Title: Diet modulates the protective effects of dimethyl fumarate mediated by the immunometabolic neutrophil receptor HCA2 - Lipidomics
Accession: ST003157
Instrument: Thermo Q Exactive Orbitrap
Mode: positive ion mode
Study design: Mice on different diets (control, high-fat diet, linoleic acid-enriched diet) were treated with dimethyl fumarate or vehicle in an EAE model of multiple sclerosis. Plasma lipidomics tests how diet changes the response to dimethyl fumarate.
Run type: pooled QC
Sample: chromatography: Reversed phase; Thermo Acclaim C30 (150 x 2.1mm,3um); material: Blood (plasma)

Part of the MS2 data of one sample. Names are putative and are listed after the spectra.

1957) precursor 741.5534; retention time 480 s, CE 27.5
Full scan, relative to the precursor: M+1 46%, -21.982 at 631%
strong (>30%): 558.4880 682.4833 [C36H70NNaO7P+ loss of C3H9N]
medium (5-30%): 86.0969 [C5H12N+] 91.9482 91.9541 96.9437 146.9826 [C2H5NaO4P+] 184.0742 245.0309 [C6H11N2NaO5P+] 263.9128 297.2130 401.0278 410.7916 723.9820
1965) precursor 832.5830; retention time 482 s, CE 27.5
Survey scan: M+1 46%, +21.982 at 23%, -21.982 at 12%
strong (>30%): 184.0741 [C5H15NO4P+]
weak (<5%): 86.0967 [C5H12N+] 91.9482 91.9548
1993) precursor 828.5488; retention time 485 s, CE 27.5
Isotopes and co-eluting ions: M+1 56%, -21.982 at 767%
strong (>30%): 86.0967 [C5H12N+] 146.9823 [C2H5NaO4P+] 645.4879
medium (5-30%): 184.0738 623.5049 769.4793 [C43H71NaO8P+ loss of C3H9N]
weak (<5%): 67.0547 71.0731 81.0702 [C6H9+] 91.0545 91.9474 91.9534 95.0859 337.2739 489.2393 828.5424
1994) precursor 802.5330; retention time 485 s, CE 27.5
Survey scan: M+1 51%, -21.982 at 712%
strong (>30%): 86.0967 [C5H12N+] 146.9822 [C2H5NaO4P+] 184.0737 619.4700
medium (5-30%): 91.9524 313.2740 [C19H37O3+] 743.4583
weak (<5%): 119.0849 232.0735 487.2237 [C25H37NaO6P+]
1995) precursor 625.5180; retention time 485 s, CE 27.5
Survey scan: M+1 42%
strong (>30%): 67.0546 [C5H7+] 69.0702 [C5H9+] 79.0545 [C6H7+] 81.0702 [C6H9+] 83.0858 [C6H11+] 91.0546 [C7H7+] 93.0703 [C7H9+] 95.0859 [C7H11+] 97.1016 [C7H13+] 105.0704 [C8H9+] 107.0860 [C8H11+] 109.1017 [C8H13+] 119.0861 [C9H11+] 121.1017 [C9H13+] 133.1016 [C10H13+] 135.1171 [C10H15+] 339.2904 [C21H39O3+]
medium (5-30%): 55.0548 [C4H7+] 57.0704 [C4H9+] 71.0858 [C5H11+] 91.9526 97.0652 [C6H9O+] 111.1173 [C8H15+] 117.0701 [C9H9+] 123.1172 [C9H15+] 131.0858 [C10H11+] 145.1017 [C11H13+] 147.1170 [C11H15+] 149.1331 [C11H17+] 163.1486 [C12H19+] 171.1178 [C13H15+] 175.1485 [C13H19+] 203.1803 [C15H23+] 265.2534 [C18H33O+] 393.3017 [C24H41O4+] 625.5215 [C41H69O4+ precursor]
1997) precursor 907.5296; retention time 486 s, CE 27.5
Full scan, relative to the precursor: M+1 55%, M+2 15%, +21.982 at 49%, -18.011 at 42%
strong (>30%): 283.0199
medium (5-30%): 91.9519 339.2912 [C21H39O3+] 647.5020
weak (<5%): 67.0546 83.0856 95.0862 105.0699 127.0974 265.0092 265.2516 282.9877 357.7758 625.5247
2005) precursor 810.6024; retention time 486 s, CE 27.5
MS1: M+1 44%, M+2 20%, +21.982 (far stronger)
strong (>30%): 184.0740 [C5H15NO4P+]
medium (5-30%): 91.9492 185.0778 186.0790
weak (<5%): 86.0968 [C5H12N+] 119.0925 173.1598 437.2515 787.5721
2015) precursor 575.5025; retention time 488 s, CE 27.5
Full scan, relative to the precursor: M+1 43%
strong (>30%): 57.0704 [C4H9+] 67.0546 [C5H7+] 71.0859 [C5H11+] 81.0702 [C6H9+] 83.0859 [C6H11+] 85.1015 [C6H13+] 95.0859 [C7H11+] 109.1017 [C8H13+] 123.1173 [C9H15+] 575.5056 [C37H67O4+ precursor]
medium (5-30%): 55.0547 [C4H7+] 69.0702 [C5H9+] 79.0545 [C6H7+] 91.0545 [C7H7+] 93.0704 [C7H9+] 97.1016 [C7H13+] 105.0703 [C8H9+] 107.0860 [C8H11+] 111.1171 [C8H15+] 119.0860 [C9H11+] 121.1015 [C9H13+] 133.1017 [C10H13+] 135.1172 [C10H15+] 137.1330 [C10H17+] 147.1177 [C11H15+] 149.1330 [C11H17+] 151.1483 [C11H19+] 161.1337 [C12H17+] 175.1488 [C13H19+] 239.2379 [C16H31O+] 263.2378 [C18H31O+]
weak (<5%): 91.9506 99.0808 [C6H11O+] 99.1175 163.1490 [C12H19+] 245.2280 [C18H29+]
2016) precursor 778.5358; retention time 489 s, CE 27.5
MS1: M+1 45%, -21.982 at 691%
strong (>30%): 86.0967 [C5H12N+] 146.9823 [C2H5NaO4P+] 595.4723
medium (5-30%): 184.0740 573.4899 719.4663 [C39H69NaO8P+ loss of C3H9N]
weak (<5%): 81.0701 83.0859 91.9524 95.0858 185.0778 188.0093 463.2220 778.5345 [C42H78NNaO8P+ precursor]
2020) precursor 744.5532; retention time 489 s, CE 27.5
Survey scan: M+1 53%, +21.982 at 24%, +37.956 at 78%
strong (>30%): 184.0740 [C5H15NO4P+]
weak (<5%): 86.0968 91.9496
2023) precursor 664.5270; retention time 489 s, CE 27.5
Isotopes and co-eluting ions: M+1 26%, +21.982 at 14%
strong (>30%): 184.0739 [C5H15NO4P+]
medium (5-30%): 86.0968 [C5H12N+] 91.9497
2025) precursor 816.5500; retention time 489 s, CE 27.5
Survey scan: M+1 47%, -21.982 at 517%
strong (>30%): 86.0968 [C5H12N+] 146.9823 [C2H5NaO4P+] 184.0739 633.4888
medium (5-30%): 56.8953 91.9490 91.9545 185.0775 192.9095
2027) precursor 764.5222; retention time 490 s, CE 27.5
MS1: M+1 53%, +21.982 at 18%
strong (>30%): 184.0740 [C5H15NO4P+]
medium (5-30%): 81.0700 [C6H9+] 91.0547 [C7H7+] 91.9531 95.0857 [C7H11+] 337.2740 [C21H37O3+] 623.5028
weak (<5%): 58.9584 67.0547 [C5H7+] 69.0703 86.0967 121.1018 449.3445 454.0606 743.2253
2034) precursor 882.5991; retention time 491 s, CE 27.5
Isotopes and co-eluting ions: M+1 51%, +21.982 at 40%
strong (>30%): 184.0740 [C5H15NO4P+]
medium (5-30%): 86.0967 [C5H12N+] 91.9511
weak (<5%): 125.0003 283.0194 397.9711 423.2353 856.6495
2043) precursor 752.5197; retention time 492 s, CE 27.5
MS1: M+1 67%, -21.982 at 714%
strong (>30%): 86.0967 [C5H12N+] 91.9491 146.9821 [C2H5NaO4P+] 184.0746 569.4560
medium (5-30%): 84.9419 164.8030 547.4734
2051) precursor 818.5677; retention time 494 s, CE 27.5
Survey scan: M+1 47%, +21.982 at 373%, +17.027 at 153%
strong (>30%): 184.0740 [C5H15NO4P+]
medium (5-30%): 86.0968 [C5H12N+] 146.9825 635.4928
weak (<5%): 91.9490 185.0779 412.9122 438.9130 441.3113 707.7414 760.8446
2052) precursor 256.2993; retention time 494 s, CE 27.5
strong (>30%): 256.3007 [C17H38N+ precursor]
weak (<5%): 58.0656 [C3H8N+ loss of C14H30] 60.0813 [C3H10N+ loss of C14H28] 62.9873 205.0947
2062) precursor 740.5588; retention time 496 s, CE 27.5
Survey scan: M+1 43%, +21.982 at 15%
strong (>30%): 184.0740 [C5H15NO4P+]
weak (<5%): 86.0967 [C5H12N+] 599.5071

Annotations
1957 (741.5534): C39H79N2NaO7P+; most likely C39H79N2O7P as [M+Na]+. No structure assigned. Class: Sphingolipids. Estimated probability 0.93.
1965 (832.5830): phosphatidylcholine; PC 40:7; C48H82NO8P; [M+H]+.
1993 (828.5488): C46H80NNaO8P+; most likely C46H80NO8P as [M+Na]+. No structure assigned. Class: Glycerophospholipids.
1994 (802.5330): C44H78NNaO8P+; most likely C44H78NO8P as [M+Na]+. No structure assigned. Class: Glycerophospholipids.
1995 (625.5180): Composition C41H69O4+; not identified further. Class: Glycerolipids. Estimated probability 0.99.
1997 (907.5296): C47H81NaO13P+; most likely C47H81O13P as [M+Na]+. No structure assigned. Class: Glycerophospholipids.
2005 (810.6024): Lipid: PC 38:4 (C46H84NO8P, [M+H]+).
2015 (575.5025): C37H67O4+; most likely C37H68O5 as [M+H-H2O]+. No structure assigned. Class: Glycerolipids.
2016 (778.5358): Composition C42H78NNaO8P+; not identified further. Class: Glycerophospholipids. Estimated probability 0.94.
2020 (744.5532): Composition C41H79NO8P+; not identified further. Class: Glycerophospholipids. Estimated probability 1.00.
2023 (664.5270): [M+H]+ of PC O-28:0, C36H74NO7P (rule-based lipid annotation).
2025 (816.5500): Composition C45H80NNaO8P+; not identified further. Class: Glycerophospholipids. Another ion of the same compound would help confirm this. Estimated probability 0.97.
2027 (764.5222): Composition C43H75NO8P+; not identified further. Class: Glycerophospholipids.
2034 (882.5991): PC 44:10, C52H84NO8P, [M+H]+; phosphatidylcholine by its class-specific fragments. Only the total of carbons and double bonds is known.
2043 (752.5197): C40H76NNaO8P+; most likely C40H76NO8P as [M+Na]+. No structure assigned. Class: Glycerophospholipids.
2051 (818.5677): C47H81NO8P+; most likely C47H80NO8P as [M+H]+. No structure assigned. Class: Glycerophospholipids. Estimated probability 0.91.
2052 (256.2993): Composition C17H38N+; not identified further. Class: Organonitrogen compounds. Estimated probability 1.00.
2062 (740.5588): Level 3: PC O-34:4 | C42H78NO7P | [M+H]+.
